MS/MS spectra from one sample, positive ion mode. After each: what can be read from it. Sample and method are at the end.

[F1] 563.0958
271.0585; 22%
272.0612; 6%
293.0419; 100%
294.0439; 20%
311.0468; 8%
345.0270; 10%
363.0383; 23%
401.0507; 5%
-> Ion formula C30H20NaO10+; adduct and structure open. Class: Isoflavonoids. Observed at 4.9 min.

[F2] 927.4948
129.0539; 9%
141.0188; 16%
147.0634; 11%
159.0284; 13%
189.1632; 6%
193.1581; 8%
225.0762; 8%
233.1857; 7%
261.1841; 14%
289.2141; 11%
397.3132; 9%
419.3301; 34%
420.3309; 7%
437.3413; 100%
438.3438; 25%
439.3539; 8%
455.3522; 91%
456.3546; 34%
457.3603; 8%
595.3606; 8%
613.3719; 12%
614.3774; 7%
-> Assigned ions: 455.3522 C30H47O3+, 419.3301 C30H43O+, 289.2141 C19H29O2+, 261.1841 C17H25O2+, 159.0284 C6H7O5+, 141.0188 C6H5O4+. Ion C47H75O18+, likely [M+H]+ of C47H74O18; structure open. Class: Prenol lipids. Observed at 5.3 min.

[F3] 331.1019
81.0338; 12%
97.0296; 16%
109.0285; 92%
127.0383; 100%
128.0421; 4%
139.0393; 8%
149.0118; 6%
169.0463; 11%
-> Ion formula C14H19O9+; adduct and structure open. Class: Carboxylic acids and derivatives. Observed at 5.4 min.
Ranked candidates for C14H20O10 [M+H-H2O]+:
  18% CC(=O)OCC1OC(O)C(OC(C)=O)C(OC(C)=O)C1OC(C)=O
  82% none of these

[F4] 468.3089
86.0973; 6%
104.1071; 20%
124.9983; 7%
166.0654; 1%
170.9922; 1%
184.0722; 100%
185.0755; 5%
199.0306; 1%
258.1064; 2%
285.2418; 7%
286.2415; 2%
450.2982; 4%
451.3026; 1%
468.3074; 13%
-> Ion formula C22H47NO7P+; adduct and structure open. Class: Glycerophospholipids. Observed at 6.4 min.

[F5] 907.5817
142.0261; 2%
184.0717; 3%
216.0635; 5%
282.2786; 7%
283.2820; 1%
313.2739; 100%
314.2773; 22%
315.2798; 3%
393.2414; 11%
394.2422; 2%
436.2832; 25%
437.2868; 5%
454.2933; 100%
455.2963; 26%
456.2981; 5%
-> Ion formula C42H89N2O14P2+; adduct and structure open. Class: Glycerophospholipids. Observed at 7.0 min.

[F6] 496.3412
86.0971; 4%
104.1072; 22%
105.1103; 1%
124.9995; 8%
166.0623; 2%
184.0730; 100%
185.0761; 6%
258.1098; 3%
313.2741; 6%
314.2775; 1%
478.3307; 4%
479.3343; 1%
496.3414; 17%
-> Ion formula C24H51NO7P+; adduct and structure open. Class: Glycerophospholipids. Observed at 7.0 min.

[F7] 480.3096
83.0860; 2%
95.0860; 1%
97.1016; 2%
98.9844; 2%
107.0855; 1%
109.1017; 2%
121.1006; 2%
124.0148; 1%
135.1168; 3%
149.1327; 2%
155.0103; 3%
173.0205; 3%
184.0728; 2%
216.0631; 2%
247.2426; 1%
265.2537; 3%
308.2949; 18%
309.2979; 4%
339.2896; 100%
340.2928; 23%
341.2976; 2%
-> Ion C23H47NO7P+, likely [M+H]+ of C23H46NO7P; structure open. Class: Glycerophospholipids. Observed at 7.1 min.

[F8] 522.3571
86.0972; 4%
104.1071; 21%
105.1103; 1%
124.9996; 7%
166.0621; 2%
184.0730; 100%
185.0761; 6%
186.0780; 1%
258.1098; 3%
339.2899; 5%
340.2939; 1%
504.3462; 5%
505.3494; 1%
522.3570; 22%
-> Fragment formulas: 504.3462 C26H51NO6P+, 339.2899 C21H39O3+, 184.0730 C5H15NO4P+, 124.9996 C2H6O4P+, 104.1071 C5H14NO+. Ion formula C26H53NO7P+; adduct and structure open. Class: Glycerophospholipids. Observed at 7.2 min.

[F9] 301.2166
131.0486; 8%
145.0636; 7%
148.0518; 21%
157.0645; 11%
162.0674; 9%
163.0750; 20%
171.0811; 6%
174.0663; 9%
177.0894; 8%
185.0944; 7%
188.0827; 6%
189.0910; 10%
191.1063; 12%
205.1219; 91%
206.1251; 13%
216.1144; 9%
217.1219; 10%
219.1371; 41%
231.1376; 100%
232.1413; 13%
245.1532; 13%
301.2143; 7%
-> Assigned ions: 231.1376 C15H19O2+, 219.1371 C14H19O2+, 205.1219 C13H17O2+. Ion formula C20H29O2+; adduct and structure open. Observed at 7.5 min.
Ranked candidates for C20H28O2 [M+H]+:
  9% C=C(C)c1cc2c(c(OC)c1O)C1(C)CCCC(C)(C)C1C2
  3% COc1c(C(C)C)cc2c(c1O)C1=C(CC2)C(C)(C)CCC1 (in silico)
  88% none of these

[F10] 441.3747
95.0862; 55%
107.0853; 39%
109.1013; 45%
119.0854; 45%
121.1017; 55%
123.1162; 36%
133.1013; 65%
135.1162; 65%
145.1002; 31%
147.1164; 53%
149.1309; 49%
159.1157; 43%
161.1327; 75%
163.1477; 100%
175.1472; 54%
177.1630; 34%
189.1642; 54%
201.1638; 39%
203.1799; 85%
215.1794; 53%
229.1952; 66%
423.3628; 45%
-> Ion formula C30H49O2+; adduct and structure open. Class: Prenol lipids. Observed at 7.8 min.

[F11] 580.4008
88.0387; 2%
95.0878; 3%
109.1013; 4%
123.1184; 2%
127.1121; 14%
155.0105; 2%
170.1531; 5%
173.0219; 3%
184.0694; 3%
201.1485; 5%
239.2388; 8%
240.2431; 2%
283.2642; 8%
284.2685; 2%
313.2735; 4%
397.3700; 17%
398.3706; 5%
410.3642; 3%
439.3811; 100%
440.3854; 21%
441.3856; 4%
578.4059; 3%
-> Ion C29H59NO8P+, likely [M+H]+ of C29H58NO8P; structure open. Class: Glycerophospholipids. Observed at 8.9 min.

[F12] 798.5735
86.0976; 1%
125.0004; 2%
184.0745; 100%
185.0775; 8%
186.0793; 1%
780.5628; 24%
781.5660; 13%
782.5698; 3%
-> [M+H]+ of PC 36:4;O, C44H80NO9P. Observed at 9.3 min.

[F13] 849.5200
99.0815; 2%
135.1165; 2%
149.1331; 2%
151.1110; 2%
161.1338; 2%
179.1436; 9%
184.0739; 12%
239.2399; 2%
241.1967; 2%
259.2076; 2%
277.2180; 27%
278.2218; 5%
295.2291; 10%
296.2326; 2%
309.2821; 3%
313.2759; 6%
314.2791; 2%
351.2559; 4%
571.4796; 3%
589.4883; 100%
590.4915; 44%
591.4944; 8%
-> Ion C43H78O14P+, likely [M+H]+ of C43H77O14P; structure open. Class: Glycerophospholipids. Observed at 9.4 min.

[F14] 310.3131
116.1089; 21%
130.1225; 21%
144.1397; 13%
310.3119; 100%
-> Fragment formulas: 144.1397 C8H18NO+, 130.1225 C7H16NO+. Ion formula C20H40NO+; adduct and structure open. Observed at 9.4 min.

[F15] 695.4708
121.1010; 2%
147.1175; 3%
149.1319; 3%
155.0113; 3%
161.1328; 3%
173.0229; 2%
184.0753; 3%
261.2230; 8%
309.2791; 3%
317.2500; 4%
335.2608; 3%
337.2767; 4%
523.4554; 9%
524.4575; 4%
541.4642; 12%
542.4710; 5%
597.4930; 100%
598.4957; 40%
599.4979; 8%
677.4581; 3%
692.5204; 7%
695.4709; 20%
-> Ion C39H68O8P+, likely [M+H]+ of C39H67O8P; structure open. Class: Glycerophospholipids. Observed at 9.5 min.

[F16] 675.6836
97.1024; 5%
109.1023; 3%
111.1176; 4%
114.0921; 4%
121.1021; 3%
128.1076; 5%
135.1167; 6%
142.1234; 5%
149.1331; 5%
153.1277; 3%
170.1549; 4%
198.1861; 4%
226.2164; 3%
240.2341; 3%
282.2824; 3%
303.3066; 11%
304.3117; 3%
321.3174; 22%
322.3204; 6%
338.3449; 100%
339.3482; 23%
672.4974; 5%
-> Fragments: 338.3449 C22H44NO+, 321.3174 C22H41O+, 303.3066 C22H39+, 135.1167 C10H15+. Ion formula C44H87N2O2+; adduct and structure open. Class: Fatty Acyls. Observed at 9.7 min.

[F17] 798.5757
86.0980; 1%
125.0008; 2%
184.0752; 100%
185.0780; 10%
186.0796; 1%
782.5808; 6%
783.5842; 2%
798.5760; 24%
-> Ion C44H81NO9P+, likely [M+H]+ of C44H80NO9P; structure open. Class: Glycerophospholipids. Observed at 9.9 min.

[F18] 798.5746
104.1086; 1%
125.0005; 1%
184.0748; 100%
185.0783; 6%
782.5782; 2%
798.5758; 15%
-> Ion C44H81NO9P+, likely [M+H]+ of C44H80NO9P; structure open. Class: Glycerophospholipids. Observed at 10.4 min.

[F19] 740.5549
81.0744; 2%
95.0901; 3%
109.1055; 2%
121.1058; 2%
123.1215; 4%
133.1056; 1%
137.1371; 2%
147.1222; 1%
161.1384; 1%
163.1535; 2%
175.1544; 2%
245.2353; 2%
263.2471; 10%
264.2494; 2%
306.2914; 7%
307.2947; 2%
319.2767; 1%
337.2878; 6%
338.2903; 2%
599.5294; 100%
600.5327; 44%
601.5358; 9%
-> Best ion formula, uncertain: C42H79NO7P+. Observed at 12.1 min.

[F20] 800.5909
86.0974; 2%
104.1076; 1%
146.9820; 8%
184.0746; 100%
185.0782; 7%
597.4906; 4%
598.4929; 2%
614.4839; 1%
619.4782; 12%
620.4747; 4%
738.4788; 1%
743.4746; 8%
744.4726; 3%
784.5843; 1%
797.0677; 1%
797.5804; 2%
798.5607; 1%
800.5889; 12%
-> [M+H]+ of PC 36:3;O, C44H82NO9P. Observed at 12.8 min.

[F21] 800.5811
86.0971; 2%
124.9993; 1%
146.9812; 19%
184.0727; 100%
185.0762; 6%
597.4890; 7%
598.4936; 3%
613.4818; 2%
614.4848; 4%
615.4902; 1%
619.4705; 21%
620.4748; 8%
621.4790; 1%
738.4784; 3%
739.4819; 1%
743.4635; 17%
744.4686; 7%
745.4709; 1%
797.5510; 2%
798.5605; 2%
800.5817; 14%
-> [M+H]+ of PC 36:3;O, C44H82NO9P. Observed at 13.2 min.

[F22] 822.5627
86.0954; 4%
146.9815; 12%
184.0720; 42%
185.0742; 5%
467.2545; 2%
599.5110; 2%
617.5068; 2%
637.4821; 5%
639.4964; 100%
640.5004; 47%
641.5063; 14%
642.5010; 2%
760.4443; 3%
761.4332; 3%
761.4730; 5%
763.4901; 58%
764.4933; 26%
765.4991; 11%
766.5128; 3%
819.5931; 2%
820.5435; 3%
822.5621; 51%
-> Assigned ions: 763.4901 C41H73NaO9P+, 146.9815 C2H5NaO4P+. Ion C44H82NNaO9P+, likely [M+Na]+ of C44H82NO9P; structure open. Class: Glycerophospholipids. Observed at 13.2 min.

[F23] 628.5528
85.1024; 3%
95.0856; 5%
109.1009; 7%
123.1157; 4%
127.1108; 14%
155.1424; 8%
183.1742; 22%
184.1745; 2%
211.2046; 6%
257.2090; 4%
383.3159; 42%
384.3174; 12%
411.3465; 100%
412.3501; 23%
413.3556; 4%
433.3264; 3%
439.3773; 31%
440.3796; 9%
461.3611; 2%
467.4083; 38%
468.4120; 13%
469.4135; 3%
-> Ion C37H74NO6+, likely [M+NH4]+ of C37H70O6; structure open. Class: Glycerolipids. Observed at 13.2 min.

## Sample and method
Source given for the study: food metagenome
Instrument: maXis
Sample: extract: ethanol-water (19:1); setting: solid material, frozen; food category: food_source_complex; material: PowerBar; method: C18 reverse phase UHPLC, ESI positive, Bruker maXis impact HD
Study: GFOP - Food - Beverage - Data set 1
Keywords: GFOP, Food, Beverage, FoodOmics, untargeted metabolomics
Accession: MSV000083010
